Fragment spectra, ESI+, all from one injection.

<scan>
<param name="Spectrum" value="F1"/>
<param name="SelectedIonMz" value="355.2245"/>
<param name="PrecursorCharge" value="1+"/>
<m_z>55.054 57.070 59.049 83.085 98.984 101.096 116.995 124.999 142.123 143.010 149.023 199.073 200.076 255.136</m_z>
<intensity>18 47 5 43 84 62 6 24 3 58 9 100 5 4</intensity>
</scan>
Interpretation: Likely formula C16H35O6P ([M+H]+, ion C16H36O6P+). It comes off at 1118 s.
Annotated peaks: m/z 55.054 C4H7+ | m/z 57.070 C4H9+ | m/z 59.049 C3H7O+ | m/z 83.085 C6H11+ | m/z 98.984 H4O4P+ | m/z 101.096 C6H13O+ | m/z 124.999 C2H6O4P+ | m/z 143.010 C2H8O5P+ | m/z 199.073 C6H16O5P+ | m/z 255.136 C10H24O5P+
Possible structures for C16H35O6P [M+H]+ (probability): CCCCOCCOP(=O)(OCCCC)OCCOCCCC (in silico) 22% | something else 78%

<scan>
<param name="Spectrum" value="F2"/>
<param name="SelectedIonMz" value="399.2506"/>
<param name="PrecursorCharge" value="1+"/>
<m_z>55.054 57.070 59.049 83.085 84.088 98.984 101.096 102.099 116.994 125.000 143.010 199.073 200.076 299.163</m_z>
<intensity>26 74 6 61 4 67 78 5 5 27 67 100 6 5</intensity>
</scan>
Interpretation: [M+H]+ of Tri(butoxyethyl)phosphate (C18H39O7P); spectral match. CCCCOCCOP(=O)(OCCOCCCC)OCCOCCCC. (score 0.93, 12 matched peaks). It comes off at 1130 s.
Annotated peaks: m/z 55.054 C4H7+ | m/z 57.070 C4H9+ | m/z 59.049 C3H7O+ | m/z 83.085 C6H11+ | m/z 98.984 H4O4P+ | m/z 101.096 C6H13O+ | m/z 125.000 C2H6O4P+ | m/z 143.010 C2H8O5P+ | m/z 199.073 C6H16O5P+

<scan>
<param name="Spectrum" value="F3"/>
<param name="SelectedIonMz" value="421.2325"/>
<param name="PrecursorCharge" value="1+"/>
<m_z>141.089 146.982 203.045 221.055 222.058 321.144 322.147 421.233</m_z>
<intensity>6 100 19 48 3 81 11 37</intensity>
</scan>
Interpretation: Likely formula C18H39O7P ([M+Na]+, ion C18H39NaO7P+). Class: Organic phosphoric acids and derivatives. It comes off at 1131 s.
Annotated peaks: m/z 141.089 C6H14NaO2+ | m/z 146.982 C2H5NaO4P+ | m/z 203.045 C6H13NaO4P+ | m/z 221.055 C6H15NaO5P+ | m/z 321.144 C12H27NaO6P+ | m/z 421.233 C18H39NaO7P+ (precursor)
Possible structures for C18H39O7P [M+Na]+ (probability): Tri(butoxyethyl)phosphate, CCCCOCCOP(=O)(OCCOCCCC)OCCOCCCC 17% | something else 83%

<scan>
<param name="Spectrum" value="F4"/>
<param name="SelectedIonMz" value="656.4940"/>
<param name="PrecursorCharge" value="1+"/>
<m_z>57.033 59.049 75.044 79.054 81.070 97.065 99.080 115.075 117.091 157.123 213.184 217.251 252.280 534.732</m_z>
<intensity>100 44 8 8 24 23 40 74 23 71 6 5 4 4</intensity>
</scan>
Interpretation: Likely formula C33H66O11 ([M+NH4]+, ion C33H70NO11+). Class: Organooxygen compounds. It comes off at 1143 s.
Annotated peaks: m/z 57.033 C3H5O+ | m/z 59.049 C3H7O+ | m/z 75.044 C3H7O2+ | m/z 79.054 C6H7+ | m/z 81.070 C6H9+ | m/z 97.065 C6H9O+ | m/z 99.080 C6H11O+ | m/z 115.075 C6H11O2+ | m/z 117.091 C6H13O2+ | m/z 157.123 C9H17O2+
Possible structures for C33H66O11 [M+NH4]+ (probability): C=CCOCC(C)OCC(C)OCC(C)OCC(C)OCC(C)OCC(C)OCC(C)OCC(C)OCC(C)OCC(C)O (in silico) 10% | C=CCOC(C)COC(C)COC(C)COC(C)COC(C)COC(C)COC(C)COC(C)COC(C)COC(C)CO (in silico) 8% | CCC(C)(C)C(=O)OCC(C)OCC(C)OCC(C)OCC(C)OCC(C)OCC(C)OCC(C)OCC(C)OCC(C)O 3% | C=CCOCCCOCCCOCCCOCCCOCCCOCCCOCCCOCCCOCCCOCC(C)O 3% | something else 76%

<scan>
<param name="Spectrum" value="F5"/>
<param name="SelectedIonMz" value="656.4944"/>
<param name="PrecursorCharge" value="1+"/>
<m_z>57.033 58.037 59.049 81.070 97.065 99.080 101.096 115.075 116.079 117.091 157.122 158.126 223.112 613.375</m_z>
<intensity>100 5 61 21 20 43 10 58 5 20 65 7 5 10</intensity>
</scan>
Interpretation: Likely formula C33H66O11 ([M+NH4]+, ion C33H70NO11+). It comes off at 1151 s.
Annotated peaks: m/z 57.033 C3H5O+ | m/z 59.049 C3H7O+ | m/z 81.070 C6H9+ | m/z 97.065 C6H9O+ | m/z 99.080 C6H11O+ | m/z 101.096 C6H13O+ | m/z 115.075 C6H11O2+ | m/z 117.091 C6H13O2+ | m/z 157.122 C9H17O2+ | m/z 223.112 C16H15O+
Possible structures for C33H66O11 [M+NH4]+ (probability): C=CCOCC(C)OCC(C)OCC(C)OCC(C)OCC(C)OCC(C)OCC(C)OCC(C)OCC(C)OCC(C)O (in silico) 10% | C=CCOC(C)COC(C)COC(C)COC(C)COC(C)COC(C)COC(C)COC(C)COC(C)COC(C)CO (in silico) 8% | CCC(C)(C)C(=O)OCC(C)OCC(C)OCC(C)OCC(C)OCC(C)OCC(C)OCC(C)OCC(C)OCC(C)O 3% | C=CCOCCCOCCCOCCCOCCCOCCCOCCCOCCCOCCCOCCCOCC(C)O 3% | something else 76%

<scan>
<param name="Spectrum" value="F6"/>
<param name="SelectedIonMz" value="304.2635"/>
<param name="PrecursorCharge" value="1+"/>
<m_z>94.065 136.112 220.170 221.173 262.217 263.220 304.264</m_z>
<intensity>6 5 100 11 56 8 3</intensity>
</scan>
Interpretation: Likely formula C20H33NO ([M+H]+, ion C20H34NO+). Class: Benzene and substituted derivatives. It comes off at 1162 s.
Annotated peaks: m/z 94.065 C6H8N+ | m/z 136.112 C9H14N+ | m/z 220.170 C14H22NO+ (C6H12 lost) | m/z 262.217 C17H28NO+ (C3H6 lost) | m/z 304.264 C20H34NO+ (precursor)
Possible structures for C20H33NO [M+H]+ (probability): CCCCCCCC(=O)Nc1c(C(C)C)cccc1C(C)C (in silico) 16% | something else 84%

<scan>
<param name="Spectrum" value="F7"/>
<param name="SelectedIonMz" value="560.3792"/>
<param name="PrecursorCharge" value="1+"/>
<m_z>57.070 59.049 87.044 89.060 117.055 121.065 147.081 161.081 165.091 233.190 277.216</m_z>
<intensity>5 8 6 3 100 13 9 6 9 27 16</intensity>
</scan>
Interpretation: Likely formula C29H50O9 ([M+NH4]+, ion C29H54NO9+). It comes off at 1179 s.
Annotated peaks: m/z 57.070 C4H9+ | m/z 59.049 C3H7O+ | m/z 87.044 C4H7O2+ | m/z 117.055 C5H9O3+ | m/z 121.065 C8H9O+ | m/z 147.081 C10H11O+ | m/z 161.081 C7H13O4+ | m/z 165.091 C10H13O2+ | m/z 233.190 C16H25O+ | m/z 277.216 C18H29O2+
Possible structures for C29H50O9 [M+NH4]+ (probability): COC(=O)COCCOCCOCCOCCOCCOCCOc1ccc(C(C)(C)CC(C)(C)C)cc1 (in silico) 22% | CCCCCCCCc1ccc(OCCOCCOCCOCCOCCOCCOCC(=O)OC)cc1 4% | something else 74%

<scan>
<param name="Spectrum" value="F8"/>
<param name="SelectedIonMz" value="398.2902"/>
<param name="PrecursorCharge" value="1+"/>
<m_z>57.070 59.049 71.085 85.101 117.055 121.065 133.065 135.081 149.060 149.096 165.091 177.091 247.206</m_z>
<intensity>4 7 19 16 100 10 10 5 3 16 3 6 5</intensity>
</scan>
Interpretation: The ion is C22H40NO5+. It comes off at 1228 s.
Annotated peaks: m/z 57.070 C4H9+ | m/z 59.049 C3H7O+ | m/z 71.085 C5H11+ | m/z 85.101 C6H13+ | m/z 117.055 C5H9O3+ | m/z 121.065 C8H9O+ | m/z 133.065 C9H9O+ | m/z 135.081 C9H11O+ | m/z 149.096 C10H13O+ | m/z 177.091 C11H13O2+ | m/z 247.206 C17H27O+

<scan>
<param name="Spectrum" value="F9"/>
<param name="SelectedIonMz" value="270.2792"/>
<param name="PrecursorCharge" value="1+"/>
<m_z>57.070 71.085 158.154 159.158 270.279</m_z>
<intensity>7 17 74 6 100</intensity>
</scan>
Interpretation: Likely formula C17H35NO ([M+H]+, ion C17H36NO+). It comes off at 1244 s.
Annotated peaks: m/z 57.070 C4H9+ | m/z 71.085 C5H11+ | m/z 158.154 C9H20NO+ | m/z 270.279 C17H36NO+ (precursor)
Possible structures for C17H35NO [M+H]+ (probability): N,N-bis(2-ethylhexyl)formamide, CCCCC(CC)CN(C=O)CC(CC)CCCC 28% | N,N-dioctylformamide, CCCCCCCCN(C=O)CCCCCCCC 6% | N-octylnonanamide, CCCCCCCCNC(=O)CCCCCCCC 4% | something else 62%

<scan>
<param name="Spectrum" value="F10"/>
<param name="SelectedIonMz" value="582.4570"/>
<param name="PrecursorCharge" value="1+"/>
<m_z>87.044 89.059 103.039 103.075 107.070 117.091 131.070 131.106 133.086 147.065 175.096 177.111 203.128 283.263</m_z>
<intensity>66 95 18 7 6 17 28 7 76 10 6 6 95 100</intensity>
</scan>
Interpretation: Likely formula C30H60O9 ([M+NH4]+, ion C30H64NO9+). It comes off at 1269 s.
Annotated peaks: m/z 87.044 C4H7O2+ | m/z 89.059 C4H9O2+ | m/z 103.039 C4H7O3+ | m/z 103.075 C5H11O2+ | m/z 107.070 C4H11O3+ | m/z 117.091 C6H13O2+ | m/z 131.070 C6H11O3+ | m/z 131.106 C7H15O2+ | m/z 133.086 C6H13O3+ | m/z 147.065 C6H11O4+ | m/z 175.096 C8H15O4+ | m/z 177.111 C8H17O4+ | m/z 203.128 C10H19O4+ | m/z 283.263 C18H35O2+
Possible structures for C30H60O9 [M+NH4]+ (probability): CCCCCCCCCCCCCCCCOCCOCCOCCOCCOCCOCCOCC(=O)O 26% | CCCCCCCCCCCCCCCC(=O)OCCOCCOCCOCCOCCOCCOCCO 5% | CCCCCCCCCCCCCCCCOC(=O)COCCOCCOCCOCCOCCOCCO (in silico) 4% | something else 65%

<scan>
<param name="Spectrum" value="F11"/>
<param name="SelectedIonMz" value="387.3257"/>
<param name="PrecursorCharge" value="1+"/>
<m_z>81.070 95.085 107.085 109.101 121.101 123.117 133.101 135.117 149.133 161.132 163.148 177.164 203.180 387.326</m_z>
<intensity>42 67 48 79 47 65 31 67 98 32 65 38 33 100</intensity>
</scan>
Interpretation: The ion is C26H43O2+. It comes off at 1288 s.
Annotated peaks: m/z 81.070 C6H9+ | m/z 95.085 C7H11+ | m/z 107.085 C8H11+ | m/z 109.101 C8H13+ | m/z 121.101 C9H13+ | m/z 123.117 C9H15+ | m/z 133.101 C10H13+ | m/z 135.117 C10H15+ | m/z 149.133 C11H17+ | m/z 161.132 C12H17+ | m/z 163.148 C12H19+ | m/z 177.164 C13H21+ | m/z 203.180 C15H23+ | m/z 387.326 C26H43O2+ (precursor)

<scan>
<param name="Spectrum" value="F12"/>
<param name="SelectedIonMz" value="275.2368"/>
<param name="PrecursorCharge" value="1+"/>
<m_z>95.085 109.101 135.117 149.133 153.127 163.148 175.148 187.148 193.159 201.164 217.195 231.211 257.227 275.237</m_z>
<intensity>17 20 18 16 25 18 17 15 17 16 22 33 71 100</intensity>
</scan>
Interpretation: The ion is C19H31O+. It comes off at 1291 s.
Annotated peaks: m/z 95.085 C7H11+ | m/z 109.101 C8H13+ | m/z 135.117 C10H15+ | m/z 149.133 C11H17+ | m/z 153.127 C10H17O+ | m/z 163.148 C12H19+ | m/z 175.148 C13H19+ | m/z 187.148 C14H19+ (C5H12O lost) | m/z 193.159 C13H21O+ (C6H10 lost) | m/z 201.164 C15H21+ (C4H10O lost) | m/z 217.195 C16H25+ (C3H6O lost) | m/z 231.211 C17H27+ (C2H4O lost) | m/z 257.227 C19H29+ (H2O lost) | m/z 275.237 C19H31O+ (precursor)

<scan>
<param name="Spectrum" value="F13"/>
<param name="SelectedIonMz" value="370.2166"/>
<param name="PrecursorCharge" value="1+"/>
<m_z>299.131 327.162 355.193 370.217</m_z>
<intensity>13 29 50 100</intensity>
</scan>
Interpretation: Ion formula probably C26H28NO+. It comes off at 1316 s.
Annotated peaks: m/z 299.131 C21H17NO+• | m/z 327.162 C23H21NO+• | m/z 355.193 C25H25NO+• | m/z 370.217 C26H28NO+ (precursor)

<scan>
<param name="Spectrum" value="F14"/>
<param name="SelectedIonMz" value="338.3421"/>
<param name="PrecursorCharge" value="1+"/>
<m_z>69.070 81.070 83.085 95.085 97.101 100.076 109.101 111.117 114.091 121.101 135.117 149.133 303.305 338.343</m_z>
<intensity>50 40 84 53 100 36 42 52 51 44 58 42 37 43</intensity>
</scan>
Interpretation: [M+H]+ of FA 22:1 amide, C22H43NO; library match, given at the level the spectrum supports. It comes off at 1328 s.
Annotated peaks: m/z 69.070 C5H9+ | m/z 81.070 C6H9+ | m/z 83.085 C6H11+ | m/z 95.085 C7H11+ | m/z 97.101 C7H13+ | m/z 100.076 C5H10NO+ | m/z 109.101 C8H13+ | m/z 111.117 C8H15+ | m/z 114.091 C6H12NO+ | m/z 121.101 C9H13+ | m/z 135.117 C10H15+ | m/z 149.133 C11H17+ | m/z 303.305 C22H39+ (H2O + NH3 lost) | m/z 338.343 C22H44NO+ (precursor)

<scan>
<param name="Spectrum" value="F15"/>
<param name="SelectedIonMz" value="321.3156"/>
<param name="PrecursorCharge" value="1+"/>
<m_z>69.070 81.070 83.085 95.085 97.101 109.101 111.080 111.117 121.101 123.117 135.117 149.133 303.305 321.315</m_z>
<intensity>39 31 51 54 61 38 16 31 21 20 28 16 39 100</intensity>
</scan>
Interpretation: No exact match. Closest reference: FA 18:1 ([M+H-H2O]+ 265.2526), shifted by +56.0626 (+C4H8). That gives C22H41O+. Likely change: C4H8 more (longer chain). It comes off at 1329 s.
Annotated peaks: m/z 69.070 C5H9+ | m/z 81.070 C6H9+ | m/z 83.085 C6H11+ | m/z 95.085 C7H11+ | m/z 97.101 C7H13+ | m/z 109.101 C8H13+ | m/z 111.080 C7H11O+ | m/z 111.117 C8H15+ | m/z 121.101 C9H13+ | m/z 123.117 C9H15+ | m/z 135.117 C10H15+ | m/z 149.133 C11H17+ | m/z 303.305 C22H39+ (H2O lost) | m/z 321.315 C22H41O+ (precursor)

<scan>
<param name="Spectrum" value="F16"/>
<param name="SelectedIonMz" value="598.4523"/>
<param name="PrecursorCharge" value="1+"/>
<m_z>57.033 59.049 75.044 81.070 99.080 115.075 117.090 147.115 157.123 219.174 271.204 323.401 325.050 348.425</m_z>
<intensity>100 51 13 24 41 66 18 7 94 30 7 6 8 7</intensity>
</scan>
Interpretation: Likely formula C30H60O10 ([M+NH4]+, ion C30H64NO10+). It comes off at 1341 s.
Annotated peaks: m/z 57.033 C3H5O+ | m/z 59.049 C3H7O+ | m/z 75.044 C3H7O2+ | m/z 81.070 C6H9+ | m/z 99.080 C6H11O+ | m/z 115.075 C6H11O2+ | m/z 117.090 C6H13O2+ | m/z 157.123 C9H17O2+ | m/z 219.174 C15H23O+
Possible structures for C30H60O10 [M+NH4]+ (probability): C=CCOCC(C)OCC(C)OCC(C)OCC(C)OCC(C)OCC(C)OCC(C)OCC(C)OCC(C)O (in silico) 18% | C=CCOC(C)COC(C)COC(C)COC(C)COC(C)COC(C)COC(C)COC(C)COC(C)CO (in silico) 5% | something else 77%

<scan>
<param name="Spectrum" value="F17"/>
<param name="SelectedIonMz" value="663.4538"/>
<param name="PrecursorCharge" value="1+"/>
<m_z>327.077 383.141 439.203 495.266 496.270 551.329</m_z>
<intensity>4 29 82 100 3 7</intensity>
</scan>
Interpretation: Unknown. It comes off at 1369 s.

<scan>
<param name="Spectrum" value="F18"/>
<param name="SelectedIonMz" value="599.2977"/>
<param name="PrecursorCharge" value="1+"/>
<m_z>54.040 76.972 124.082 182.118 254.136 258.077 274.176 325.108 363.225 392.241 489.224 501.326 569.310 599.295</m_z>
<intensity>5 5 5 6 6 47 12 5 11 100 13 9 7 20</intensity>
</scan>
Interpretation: Not annotated. It comes off at 1389 s.

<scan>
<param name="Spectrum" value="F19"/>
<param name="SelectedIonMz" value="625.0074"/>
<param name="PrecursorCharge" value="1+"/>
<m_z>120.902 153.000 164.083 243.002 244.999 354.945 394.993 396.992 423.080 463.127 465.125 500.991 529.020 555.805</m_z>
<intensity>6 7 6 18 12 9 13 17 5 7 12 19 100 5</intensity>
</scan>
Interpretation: No annotation. It comes off at 1442 s.

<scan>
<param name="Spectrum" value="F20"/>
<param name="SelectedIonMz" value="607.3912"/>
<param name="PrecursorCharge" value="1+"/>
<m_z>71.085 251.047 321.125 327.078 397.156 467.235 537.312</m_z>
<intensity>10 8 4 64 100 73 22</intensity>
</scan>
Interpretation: Likely formula C38H55O4P ([M+H]+, ion C38H56O4P+). It comes off at 1461 s.
Annotated peaks: m/z 71.085 C5H11+ | m/z 251.047 C12H12O4P+ | m/z 321.125 C17H22O4P+ | m/z 327.078 C18H16O4P+ | m/z 397.156 C23H26O4P+ | m/z 467.235 C28H36O4P+ | m/z 537.312 C33H46O4P+ (C5H10 lost)
Possible structures for C38H55O4P [M+H]+ (probability): CCC(C)(C)c1ccc(OP(=O)(Oc2ccccc2)Oc2ccc(C(C)(C)CC)cc2C(C)(C)CC)c(C(C)(C)CC)c1 (in silico) 11% | CCC(C)(C)c1ccc(OP(=O)(Oc2ccc(C(C)(C)CC)cc2)Oc2ccc(C(C)(C)CC)cc2C(C)(C)CC)cc1 (in silico) 5% | something else 84%

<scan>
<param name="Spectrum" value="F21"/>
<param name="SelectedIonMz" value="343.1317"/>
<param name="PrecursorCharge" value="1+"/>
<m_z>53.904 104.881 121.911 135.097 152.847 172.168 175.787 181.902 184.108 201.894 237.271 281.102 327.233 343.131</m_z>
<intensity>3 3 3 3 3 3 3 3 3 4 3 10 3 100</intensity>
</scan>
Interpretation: Unassigned. It comes off at 1491 s.

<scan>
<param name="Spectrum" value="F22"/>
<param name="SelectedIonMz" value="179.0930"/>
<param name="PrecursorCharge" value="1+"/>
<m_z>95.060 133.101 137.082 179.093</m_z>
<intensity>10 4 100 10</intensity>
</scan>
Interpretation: The ion is C8H11N4O+. It comes off at 1504 s.
Annotated peaks: m/z 95.060 C5H7N2+ (C3H4N2O lost) | m/z 137.082 C6H9N4+ (C2H2O lost) | m/z 179.093 C8H11N4O+ (precursor)

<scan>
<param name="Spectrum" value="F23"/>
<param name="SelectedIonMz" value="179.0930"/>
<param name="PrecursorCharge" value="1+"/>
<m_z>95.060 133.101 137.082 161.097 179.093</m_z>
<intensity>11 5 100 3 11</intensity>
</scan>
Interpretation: The ion is C8H11N4O+. It comes off at 1505 s.
Annotated peaks: m/z 95.060 C5H7N2+ (C3H4N2O lost) | m/z 137.082 C6H9N4+ (C2H2O lost) | m/z 179.093 C8H11N4O+ (precursor)

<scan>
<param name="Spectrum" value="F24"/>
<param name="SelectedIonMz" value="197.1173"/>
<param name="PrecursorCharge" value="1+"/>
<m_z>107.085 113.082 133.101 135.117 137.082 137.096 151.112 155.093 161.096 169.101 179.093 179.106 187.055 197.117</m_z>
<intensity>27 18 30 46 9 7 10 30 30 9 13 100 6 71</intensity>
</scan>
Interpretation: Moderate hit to Loliolide, CC1(C)CC(O)CC2(C)OC(=O)C=C12; C11H16O3 as [M+H]+. The formula is firmer than the structure. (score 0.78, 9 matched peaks). It comes off at 1512 s.
Annotated peaks: m/z 107.085 C8H11+ (C3H6O3 lost) | m/z 133.101 C10H13+ (CH2O2 + H2O lost) | m/z 135.117 C10H15+ (CH2O3 lost) | m/z 137.096 C9H13O+ (C2H4O2 lost) | m/z 151.112 C10H15O+ (CH2O2 lost) | m/z 161.096 C11H13O+ (2 H2O lost) | m/z 179.106 C11H15O2+ (H2O lost) | m/z 197.117 C11H17O3+ (precursor)

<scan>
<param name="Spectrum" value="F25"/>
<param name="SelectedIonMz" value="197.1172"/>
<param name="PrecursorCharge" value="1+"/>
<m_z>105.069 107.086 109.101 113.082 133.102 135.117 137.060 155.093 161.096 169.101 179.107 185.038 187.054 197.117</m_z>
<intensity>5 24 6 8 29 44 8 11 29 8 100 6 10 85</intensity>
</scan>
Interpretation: C11H16O3, [M+H]+: Loliolide or an isomer (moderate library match). CC1(C)CC(O)CC2(C)OC(=O)C=C12. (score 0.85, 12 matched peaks). It comes off at 1522 s.
Annotated peaks: m/z 105.069 C8H9+ (C3H8O3 lost) | m/z 107.086 C8H11+ (C3H6O3 lost) | m/z 109.101 C8H13+ (C3H4O3 lost) | m/z 133.102 C10H13+ (CH2O2 + H2O lost) | m/z 135.117 C10H15+ (CH2O3 lost) | m/z 137.060 C8H9O2+ (C3H8O lost) | m/z 161.096 C11H13O+ (2 H2O lost) | m/z 179.107 C11H15O2+ (H2O lost) | m/z 197.117 C11H17O3+ (precursor)

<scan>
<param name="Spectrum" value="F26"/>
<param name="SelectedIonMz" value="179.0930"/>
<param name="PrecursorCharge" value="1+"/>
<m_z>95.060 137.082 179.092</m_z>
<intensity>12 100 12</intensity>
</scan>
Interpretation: Likely formula C8H10N4O ([M+H]+, ion C8H11N4O+). It comes off at 1525 s.
Annotated peaks: m/z 95.060 C5H7N2+ (C3H4N2O lost) | m/z 137.082 C6H9N4+ (C2H2O lost) | m/z 179.092 C8H11N4O+ (precursor)

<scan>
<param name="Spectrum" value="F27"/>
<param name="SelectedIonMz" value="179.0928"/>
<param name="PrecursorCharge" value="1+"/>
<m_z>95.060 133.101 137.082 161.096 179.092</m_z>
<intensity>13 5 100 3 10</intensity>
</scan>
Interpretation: The ion is C8H11N4O+. It comes off at 1533 s.
Annotated peaks: m/z 95.060 C5H7N2+ (C3H4N2O lost) | m/z 137.082 C6H9N4+ (C2H2O lost) | m/z 179.092 C8H11N4O+ (precursor)

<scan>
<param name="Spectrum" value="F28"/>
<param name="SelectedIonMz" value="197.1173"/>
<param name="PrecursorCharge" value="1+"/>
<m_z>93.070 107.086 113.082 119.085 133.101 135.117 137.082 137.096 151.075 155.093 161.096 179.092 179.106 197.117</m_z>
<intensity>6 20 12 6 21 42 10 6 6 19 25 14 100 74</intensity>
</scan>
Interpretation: [M+H]+ of C11H16O3. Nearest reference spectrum Loliolide, CC1(C)CC(O)CC2(C)OC(=O)C=C12; the fit is partial, so an isomer is as likely. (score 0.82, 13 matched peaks). It comes off at 1543 s.
Annotated peaks: m/z 93.070 C7H9+ | m/z 107.086 C8H11+ (C3H6O3 lost) | m/z 119.085 C9H11+ (C2H6O3 lost) | m/z 133.101 C10H13+ (CH2O2 + H2O lost) | m/z 135.117 C10H15+ (CH2O3 lost) | m/z 137.096 C9H13O+ (C2H4O2 lost) | m/z 151.075 C9H11O2+ (C2H6O lost) | m/z 161.096 C11H13O+ (2 H2O lost) | m/z 179.106 C11H15O2+ (H2O lost) | m/z 197.117 C11H17O3+ (precursor)

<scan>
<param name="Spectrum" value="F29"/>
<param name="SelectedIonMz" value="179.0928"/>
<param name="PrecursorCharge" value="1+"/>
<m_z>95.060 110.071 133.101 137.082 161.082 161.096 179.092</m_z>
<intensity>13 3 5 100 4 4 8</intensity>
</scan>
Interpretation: The ion is C8H11N4O+. It comes off at 1543 s.
Annotated peaks: m/z 95.060 C5H7N2+ (C3H4N2O lost) | m/z 137.082 C6H9N4+ (C2H2O lost) | m/z 179.092 C8H11N4O+ (precursor)

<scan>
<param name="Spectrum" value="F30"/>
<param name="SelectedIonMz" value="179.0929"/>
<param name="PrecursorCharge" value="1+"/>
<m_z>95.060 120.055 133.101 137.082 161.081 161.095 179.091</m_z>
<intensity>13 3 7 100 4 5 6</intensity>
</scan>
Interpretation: Likely formula C8H10N4O ([M+H]+, ion C8H11N4O+). It comes off at 1544 s.
Annotated peaks: m/z 95.060 C5H7N2+ (C3H4N2O lost) | m/z 137.082 C6H9N4+ (C2H2O lost) | m/z 179.091 C8H11N4O+ (precursor)

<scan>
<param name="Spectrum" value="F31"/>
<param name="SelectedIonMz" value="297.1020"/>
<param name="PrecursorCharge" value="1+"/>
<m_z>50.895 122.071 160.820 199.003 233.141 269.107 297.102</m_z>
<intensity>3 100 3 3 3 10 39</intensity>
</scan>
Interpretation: The ion is C12H17N4O3S+. It comes off at 1550 s.
Annotated peaks: m/z 122.071 C6H8N3+ | m/z 269.107 C11H17N4O2S+ (CO lost) | m/z 297.102 C12H17N4O3S+ (precursor)

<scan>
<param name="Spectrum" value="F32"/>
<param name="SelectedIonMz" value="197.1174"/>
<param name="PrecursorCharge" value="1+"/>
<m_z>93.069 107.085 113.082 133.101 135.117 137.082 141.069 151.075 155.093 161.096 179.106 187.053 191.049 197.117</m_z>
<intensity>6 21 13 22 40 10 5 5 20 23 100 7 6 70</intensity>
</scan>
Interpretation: C11H16O3, [M+H]+: Loliolide or an isomer (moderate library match). CC1(C)CC(O)CC2(C)OC(=O)C=C12. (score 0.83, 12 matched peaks). It comes off at 1551 s.
Annotated peaks: m/z 93.069 C7H9+ | m/z 107.085 C8H11+ (C3H6O3 lost) | m/z 133.101 C10H13+ (CH2O2 + H2O lost) | m/z 135.117 C10H15+ (CH2O3 lost) | m/z 151.075 C9H11O2+ (C2H6O lost) | m/z 161.096 C11H13O+ (2 H2O lost) | m/z 179.106 C11H15O2+ (H2O lost) | m/z 197.117 C11H17O3+ (precursor)

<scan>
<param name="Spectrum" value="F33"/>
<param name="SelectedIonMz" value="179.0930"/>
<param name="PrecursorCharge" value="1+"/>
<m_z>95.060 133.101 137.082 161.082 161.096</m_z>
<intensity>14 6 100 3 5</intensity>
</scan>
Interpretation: Likely formula C8H10N4O ([M+H]+, ion C8H11N4O+). It comes off at 1553 s.
Annotated peaks: m/z 95.060 C5H7N2+ (C3H4N2O lost) | m/z 137.082 C6H9N4+ (C2H2O lost)

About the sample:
Source given for the study: environmental samples
Acquired on: Q Exactive
Preparation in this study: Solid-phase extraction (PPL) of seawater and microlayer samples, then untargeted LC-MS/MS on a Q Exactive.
Sample metadata: extract: solid-phase extraction (PPL); setting: seaspray mesocosm; material: filter
Title: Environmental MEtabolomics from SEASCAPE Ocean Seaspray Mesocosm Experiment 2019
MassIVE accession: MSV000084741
